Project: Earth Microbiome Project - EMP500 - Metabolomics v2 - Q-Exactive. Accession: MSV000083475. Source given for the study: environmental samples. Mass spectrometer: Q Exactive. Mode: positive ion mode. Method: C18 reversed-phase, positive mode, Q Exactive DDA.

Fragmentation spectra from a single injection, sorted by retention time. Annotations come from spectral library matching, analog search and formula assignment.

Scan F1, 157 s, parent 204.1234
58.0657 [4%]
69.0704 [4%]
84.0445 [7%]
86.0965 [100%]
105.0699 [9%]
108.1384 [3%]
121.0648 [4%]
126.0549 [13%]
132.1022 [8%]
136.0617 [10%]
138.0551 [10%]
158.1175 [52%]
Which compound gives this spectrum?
Composition C9H18NO4+; not identified further.
Peaks:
  84.0445 C4H6NO+ loss of C5H12O3
  86.0965 C5H12N+ loss of C4H6O4
  105.0699 C8H9+ loss of CH9NO4
  126.0549 C6H8NO2+ loss of C3H10O2
  132.1022 C6H14NO2+ loss of C3H4O2
  138.0551 C7H8NO2+ loss of C2H10O2
  158.1175 C8H16NO2+ loss of CH2O2

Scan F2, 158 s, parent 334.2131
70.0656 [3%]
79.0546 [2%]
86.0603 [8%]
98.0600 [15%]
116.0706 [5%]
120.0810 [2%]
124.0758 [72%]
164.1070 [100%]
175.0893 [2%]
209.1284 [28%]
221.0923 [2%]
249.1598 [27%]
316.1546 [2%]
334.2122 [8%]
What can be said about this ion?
Ion C18H28N3O3+, likely [M+H]+ of C18H27N3O3; structure open.
Peaks:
  86.0603 C4H8NO+
  98.0600 C5H8NO+
  116.0706 C5H10NO2+
  124.0758 C7H10NO+
  164.1070 C10H14NO+ loss of C8H14N2O2
  209.1284 C11H17N2O2+ loss of C7H11NO
  249.1598 C14H21N2O2+ loss of C4H7NO
  334.2122 precursor
Possible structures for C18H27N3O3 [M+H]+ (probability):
  O=C1CCCN1C=CCC(CCN1CCCC1=O)N1CCCC1=O (in silico): 7%
  O=C1CCCN1C1CC(N2CCCC2=O)CC(N2CCCC2=O)C1 (in silico): 3%
  other: 90%

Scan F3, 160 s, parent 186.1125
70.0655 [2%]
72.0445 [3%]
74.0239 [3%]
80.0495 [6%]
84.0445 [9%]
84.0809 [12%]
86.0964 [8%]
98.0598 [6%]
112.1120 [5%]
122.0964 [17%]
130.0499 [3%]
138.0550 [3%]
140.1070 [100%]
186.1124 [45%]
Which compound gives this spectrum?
Composition C9H16NO3+; not identified further.
Peaks:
  80.0495 C5H6N+ loss of C4H10O3
  84.0445 C4H6NO+ loss of C5H10O2
  84.0809 C5H10N+ loss of C4H6O3
  86.0964 C5H12N+ loss of C4H4O3
  98.0598 C5H8NO+ loss of C4H8O2
  112.1120 C7H14N+ loss of C2H2O3
  122.0964 C8H12N+ loss of CH2O2 + H2O
  140.1070 C8H14NO+ loss of CH2O2
  186.1124 precursor

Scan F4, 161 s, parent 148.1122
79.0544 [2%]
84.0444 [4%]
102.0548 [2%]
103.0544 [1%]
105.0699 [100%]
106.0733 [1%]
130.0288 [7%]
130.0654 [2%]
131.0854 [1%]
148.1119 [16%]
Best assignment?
Composition C10H14N+; not identified further.
Peaks:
  105.0699 C8H9+ loss of C2H5N
  148.1119 precursor

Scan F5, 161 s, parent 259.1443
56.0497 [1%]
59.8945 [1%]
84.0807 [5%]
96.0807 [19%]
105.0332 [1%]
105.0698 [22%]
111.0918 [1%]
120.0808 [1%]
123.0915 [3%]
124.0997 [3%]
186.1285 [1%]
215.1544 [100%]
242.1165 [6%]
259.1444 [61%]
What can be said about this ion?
Composition C15H19N2O2+; not identified further.
Peaks:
  84.0807 C5H10N+ loss of C10H9NO2
  96.0807 C6H10N+ loss of C9H9NO2
  105.0698 C8H9+ loss of C7H10N2O2
  215.1544 C14H19N2+ loss of CO2
  259.1444 precursor

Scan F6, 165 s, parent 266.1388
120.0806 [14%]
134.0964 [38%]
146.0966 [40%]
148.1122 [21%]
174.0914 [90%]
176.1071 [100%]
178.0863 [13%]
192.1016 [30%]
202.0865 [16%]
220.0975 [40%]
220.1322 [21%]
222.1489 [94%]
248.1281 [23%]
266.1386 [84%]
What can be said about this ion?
Composition C14H20NO4+; not identified further.
Peaks:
  120.0806 C8H10N+ loss of C6H10O4
  134.0964 C9H12N+ loss of C5H8O4
  146.0966 C10H12N+ loss of C4H8O4
  148.1122 C10H14N+ loss of C4H6O4
  174.0914 C11H12NO+ loss of C3H8O3
  176.1071 C11H14NO+ loss of C3H6O3
  178.0863 C10H12NO2+ loss of C4H8O2
  192.1016 C11H14NO2+ loss of C3H6O2
  202.0865 C12H12NO2+ loss of C2H8O2
  220.0975 C12H14NO3+ loss of C2H6O
  222.1489 C13H20NO2+ loss of CO2
  248.1281 C14H18NO3+ loss of H2O
  266.1386 precursor

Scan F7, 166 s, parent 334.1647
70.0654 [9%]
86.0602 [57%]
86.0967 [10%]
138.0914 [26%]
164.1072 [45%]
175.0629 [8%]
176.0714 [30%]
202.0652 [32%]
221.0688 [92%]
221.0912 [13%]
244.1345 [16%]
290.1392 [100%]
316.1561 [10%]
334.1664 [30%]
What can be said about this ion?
Ion C18H24NO5+, likely [M+H]+ of C18H23NO5; structure open.
Peaks:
  70.0654 C4H8N+
  86.0602 C4H8NO+
  86.0967 C5H12N+
  138.0914 C8H12NO+ loss of C10H12O4
  164.1072 C10H14NO+ loss of C8H10O4
  176.0714 C10H10NO2+ loss of C8H14O3
  202.0652 C15H8N+ loss of C3H16O5
  221.0688 C11H11NO4+•
  290.1392 C16H20NO4+ loss of C2H4O
  334.1664 precursor
Possible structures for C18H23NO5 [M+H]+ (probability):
  COc1cc2c(cc1OC)C1C(O)C(OC)C3OC34CCN(C2)C14: 12%
  other: 88%

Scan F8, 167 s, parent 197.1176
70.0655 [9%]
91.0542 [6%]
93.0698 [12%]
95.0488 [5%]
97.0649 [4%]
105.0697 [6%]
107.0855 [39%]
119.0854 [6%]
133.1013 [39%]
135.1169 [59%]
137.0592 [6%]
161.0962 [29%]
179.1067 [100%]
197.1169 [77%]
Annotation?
Loliolide, C11H16O3, [M+H]+, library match (level 2). SMILES C1(O)CC(C)(C)C2=CC(=O)OC2(C)C1.
Peaks:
  91.0542 C7H7+ loss of C4H10O3
  93.0698 C7H9+ loss of C4H8O3
  95.0488 C6H7O+ loss of C5H10O2
  105.0697 C8H9+ loss of C3H8O3
  107.0855 C8H11+ loss of C3H6O3
  119.0854 C9H11+ loss of C2H6O3
  133.1013 C10H13+ loss of CH2O2 + H2O
  135.1169 C10H15+ loss of CH2O3
  137.0592 C8H9O2+ loss of C3H8O
  161.0962 C11H13O+ loss of 2 H2O
  179.1067 C11H15O2+ loss of H2O
  197.1169 precursor

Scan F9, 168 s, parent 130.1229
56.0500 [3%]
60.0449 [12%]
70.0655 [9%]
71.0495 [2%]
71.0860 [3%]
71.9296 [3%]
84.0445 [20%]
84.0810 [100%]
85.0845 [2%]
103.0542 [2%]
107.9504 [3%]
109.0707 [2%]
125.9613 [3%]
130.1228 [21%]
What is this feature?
Ion C7H16NO+, likely [M+H]+ of C7H15NO; structure open.
Peaks:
  60.0449 C2H6NO+ loss of C5H10
  70.0655 C4H8N+ loss of C3H8O
  84.0810 C5H10N+ loss of C2H6O
  130.1228 precursor

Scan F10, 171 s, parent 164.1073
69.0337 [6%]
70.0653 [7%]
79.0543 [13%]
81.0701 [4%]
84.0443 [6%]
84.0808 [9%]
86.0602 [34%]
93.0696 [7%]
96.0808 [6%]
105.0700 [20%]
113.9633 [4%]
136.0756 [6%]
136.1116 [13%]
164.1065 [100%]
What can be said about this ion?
Composition C10H14NO+; not identified further.
Peaks:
  69.0337 C4H5O+ loss of C6H9N
  70.0653 C4H8N+ loss of C6H6O
  79.0543 C6H7+ loss of C4H7NO
  81.0701 C6H9+ loss of C4H5NO
  84.0443 C4H6NO+ loss of C6H8
  84.0808 C5H10N+ loss of C5H4O
  86.0602 C4H8NO+ loss of C6H6
  93.0696 C7H9+ loss of C3H5NO
  96.0808 C6H10N+ loss of C4H4O
  105.0700 C8H9+ loss of C2H5NO
  136.0756 C8H10NO+ loss of C2H4
  136.1116 C9H14N+ loss of CO
  164.1065 precursor

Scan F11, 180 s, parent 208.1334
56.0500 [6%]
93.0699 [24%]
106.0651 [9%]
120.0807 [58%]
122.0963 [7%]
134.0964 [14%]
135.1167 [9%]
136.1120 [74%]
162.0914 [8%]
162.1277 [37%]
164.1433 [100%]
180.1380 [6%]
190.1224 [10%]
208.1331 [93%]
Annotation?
Composition C12H18NO2+; not identified further.
Peaks:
  56.0500 C3H6N+ loss of C9H12O2
  93.0699 C7H9+ loss of C5H9NO2
  106.0651 C7H8N+ loss of C5H10O2
  120.0807 C8H10N+ loss of C4H8O2
  122.0963 C8H12N+ loss of C4H6O2
  134.0964 C9H12N+ loss of C3H6O2
  135.1167 C10H15+ loss of C2H3NO2
  136.1120 C9H14N+ loss of C3H4O2
  162.0914 C10H12NO+ loss of C2H6O
  162.1277 C11H16N+ loss of CH2O2
  164.1433 C11H18N+ loss of CO2
  180.1380 C11H18NO+ loss of CO
  190.1224 C12H16NO+ loss of H2O
  208.1331 precursor

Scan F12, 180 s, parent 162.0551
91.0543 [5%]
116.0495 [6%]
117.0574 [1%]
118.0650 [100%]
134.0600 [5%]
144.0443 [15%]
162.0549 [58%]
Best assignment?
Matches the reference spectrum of Indole-3-carboxylic acid. Formula C9H7NO2, ion [M+H]+, structure O=C(O)c1c[nH]c2ccccc12.
Peaks:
  91.0543 C7H7+ loss of C2HNO2
  116.0495 C8H6N+ loss of CH2O2
  118.0650 C8H8N+ loss of CO2
  134.0600 C8H8NO+ loss of CO
  144.0443 C9H6NO+ loss of H2O
  162.0549 precursor

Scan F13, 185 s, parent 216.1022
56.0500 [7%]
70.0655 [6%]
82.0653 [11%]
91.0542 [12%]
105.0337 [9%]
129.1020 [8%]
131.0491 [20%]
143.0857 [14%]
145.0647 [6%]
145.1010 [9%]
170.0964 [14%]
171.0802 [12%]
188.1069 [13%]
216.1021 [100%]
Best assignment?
Composition C13H14NO2+; not identified further.
Peaks:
  56.0500 C3H6N+ loss of C10H8O2
  70.0655 C4H8N+ loss of C9H6O2
  82.0653 C5H8N+ loss of C8H6O2
  91.0542 C7H7+ loss of C6H7NO2
  105.0337 C7H5O+ loss of C6H9NO
  131.0491 C9H7O+ loss of C4H7NO
  143.0857 C11H11+ loss of C2H3NO2
  145.0647 C10H9O+ loss of C3H5NO
  145.1010 C11H13+ loss of C2HNO2
  170.0964 C12H12N+ loss of CH2O2
  171.0802 C12H11O+ loss of CH3NO
  188.1069 C12H14NO+ loss of CO
  216.1021 precursor

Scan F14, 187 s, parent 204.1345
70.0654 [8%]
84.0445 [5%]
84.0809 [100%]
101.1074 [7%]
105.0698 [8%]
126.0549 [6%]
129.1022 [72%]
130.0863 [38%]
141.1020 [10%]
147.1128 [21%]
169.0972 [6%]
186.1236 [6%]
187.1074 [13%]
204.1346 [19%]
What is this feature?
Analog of N2-Formyl Lysine (NCCCCC(NC=O)C(=O)O); mass difference +29.0265, +CH3N. Formula C8H17N3O3, [M+H]+. The link is tentative.
Peaks:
  84.0809 C5H10N+ loss of C3H8N2O3
  101.1074 C5H13N2+ loss of C3H5NO3
  129.1022 C6H13N2O+ loss of C2H5NO2
  130.0863 C6H12NO2+ loss of C2H6N2O
  141.1020 C7H13N2O+ loss of CH5NO2
  147.1128 C6H15N2O2+ loss of C2H3NO
  169.0972 C8H13N2O2+ loss of H2O + NH3
  186.1236 C8H16N3O2+ loss of H2O
  187.1074 C8H15N2O3+ loss of NH3
  204.1346 precursor

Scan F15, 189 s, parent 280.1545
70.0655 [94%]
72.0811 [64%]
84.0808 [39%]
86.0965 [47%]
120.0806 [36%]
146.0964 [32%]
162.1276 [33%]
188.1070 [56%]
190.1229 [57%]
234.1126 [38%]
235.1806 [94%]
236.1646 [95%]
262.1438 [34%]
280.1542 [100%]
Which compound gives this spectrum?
Composition C15H22NO4+; not identified further.
Peaks:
  70.0655 C4H8N+
  72.0811 C4H10N+
  84.0808 C5H10N+ loss of C10H12O4
  86.0965 C5H12N+ loss of C10H10O4
  120.0806 C8H10N+ loss of C7H12O4
  146.0964 C10H12N+ loss of C5H10O4
  162.1276 C11H16N+ loss of C4H6O4
  188.1070 C12H14NO+ loss of C3H8O3
  190.1229 C12H16NO+ loss of C3H6O3
  234.1126 C13H16NO3+ loss of C2H6O
  236.1646 C14H22NO2+ loss of CO2
  262.1438 C15H20NO3+ loss of H2O
  280.1542 precursor

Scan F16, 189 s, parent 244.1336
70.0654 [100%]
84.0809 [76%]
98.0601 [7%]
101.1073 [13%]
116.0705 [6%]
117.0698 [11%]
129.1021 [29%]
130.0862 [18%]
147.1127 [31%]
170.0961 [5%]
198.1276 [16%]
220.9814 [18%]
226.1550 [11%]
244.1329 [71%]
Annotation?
Composition C15H18NO2+; not identified further.
Peaks:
  70.0654 C4H8N+ loss of C11H10O2
  84.0809 C5H10N+ loss of C10H8O2
  98.0601 C5H8NO+ loss of C10H10O
  116.0705 C5H10NO2+ loss of C10H8
  117.0698 C9H9+ loss of C6H9NO2
  130.0862 C6H12NO2+ loss of C9H6
  170.0961 C12H12N+ loss of C3H6O2
  198.1276 C14H16N+ loss of CH2O2
  244.1329 precursor

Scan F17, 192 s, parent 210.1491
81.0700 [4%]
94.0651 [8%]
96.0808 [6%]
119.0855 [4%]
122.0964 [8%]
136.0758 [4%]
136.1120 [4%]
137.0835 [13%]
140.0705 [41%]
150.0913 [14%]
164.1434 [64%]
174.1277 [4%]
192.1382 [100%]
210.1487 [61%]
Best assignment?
Ion C12H20NO2+, likely [M+H]+ of C12H19NO2; structure open.
Peaks:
  81.0700 C6H9+ loss of C6H11NO2
  94.0651 C6H8N+ loss of C6H12O2
  96.0808 C6H10N+ loss of C6H10O2
  119.0855 C9H11+ loss of C3H9NO2
  122.0964 C8H12N+ loss of C4H8O2
  136.0758 C8H10NO+ loss of C4H10O
  136.1120 C9H14N+ loss of C3H6O2
  137.0835 C8H11NO+•
  140.0705 C7H10NO2+ loss of C5H10
  150.0913 C9H12NO+ loss of C3H8O
  164.1434 C11H18N+ loss of CH2O2
  174.1277 C12H16N+ loss of 2 H2O
  192.1382 C12H18NO+ loss of H2O
  210.1487 precursor

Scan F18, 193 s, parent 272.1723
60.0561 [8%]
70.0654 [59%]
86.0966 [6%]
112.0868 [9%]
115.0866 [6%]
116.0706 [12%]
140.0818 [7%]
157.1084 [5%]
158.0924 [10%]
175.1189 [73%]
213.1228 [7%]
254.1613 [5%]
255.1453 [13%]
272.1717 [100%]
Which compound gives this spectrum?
C11H21N5O3, [M+H]+: Prolylarginine or an isomer (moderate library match). N=C(N)NCCCC(NC(=O)C1CCCN1)C(=O)O.
Peaks:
  70.0654 C4H8N+
  112.0868 C5H10N3+ loss of C6H12N2O3
  115.0866 C5H11N2O+ loss of C6H11N3O2
  116.0706 C5H10NO2+ loss of C6H12N4O
  140.0818 C6H10N3O+ loss of C5H12N2O2
  157.1084 C6H13N4O+ loss of C5H9NO2
  158.0924 C6H12N3O2+ loss of C5H10N2O
  175.1189 C6H15N4O2+ loss of C5H7NO
  213.1228 C10H17N2O3+ loss of CH5N3
  254.1613 C11H20N5O2+ loss of H2O
  255.1453 C11H19N4O3+ loss of NH3
  272.1717 precursor

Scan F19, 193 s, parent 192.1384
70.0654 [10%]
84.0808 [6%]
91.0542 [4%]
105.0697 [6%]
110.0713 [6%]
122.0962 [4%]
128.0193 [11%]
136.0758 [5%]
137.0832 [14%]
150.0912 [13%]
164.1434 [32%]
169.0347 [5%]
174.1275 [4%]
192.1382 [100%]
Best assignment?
Composition C12H18NO+; not identified further.
Peaks:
  70.0654 C4H8N+ loss of C8H10O
  84.0808 C5H10N+ loss of C7H8O
  91.0542 C7H7+ loss of C5H11NO
  105.0697 C8H9+ loss of C4H9NO
  122.0962 C8H12N+ loss of C4H6O
  136.0758 C8H10NO+ loss of C4H8
  137.0832 C8H11NO+•
  150.0912 C9H12NO+ loss of C3H6
  164.1434 C11H18N+ loss of CO
  174.1275 C12H16N+ loss of H2O
  192.1382 precursor

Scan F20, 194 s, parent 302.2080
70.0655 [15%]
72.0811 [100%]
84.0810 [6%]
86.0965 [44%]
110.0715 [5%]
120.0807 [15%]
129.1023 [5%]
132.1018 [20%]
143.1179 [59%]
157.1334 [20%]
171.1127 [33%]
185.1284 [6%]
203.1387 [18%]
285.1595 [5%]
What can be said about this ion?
Ion C14H28N3O4+, likely [M+H]+ of C14H27N3O4; structure open.
Peaks:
  70.0655 C4H8N+
  72.0811 C4H10N+
  84.0810 C5H10N+
  86.0965 C5H12N+
  110.0715 C5H8N3+ loss of C9H20O4
  120.0807 C8H10N+ loss of C6H18N2O4
  129.1023 C6H13N2O+ loss of C8H15NO3
  132.1018 C6H14NO2+ loss of C8H14N2O2
  143.1179 C7H15N2O+ loss of C7H13NO3
  157.1334 C8H17N2O+ loss of C6H11NO3
  171.1127 C8H15N2O2+ loss of C6H13NO2
  185.1284 C9H17N2O2+ loss of C5H11NO2
  203.1387 C9H19N2O3+ loss of C5H9NO
Possible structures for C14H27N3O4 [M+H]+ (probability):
  Ala-Val-Ile, CCC(C)C(NC(=O)C(NC(=O)C(C)N)C(C)C)C(=O)O: 17%
  Ala-Val-Leu, CC(C)CC(NC(=O)C(NC(=O)C(C)N)C(C)C)C(=O)O: 12%
  other: 71%
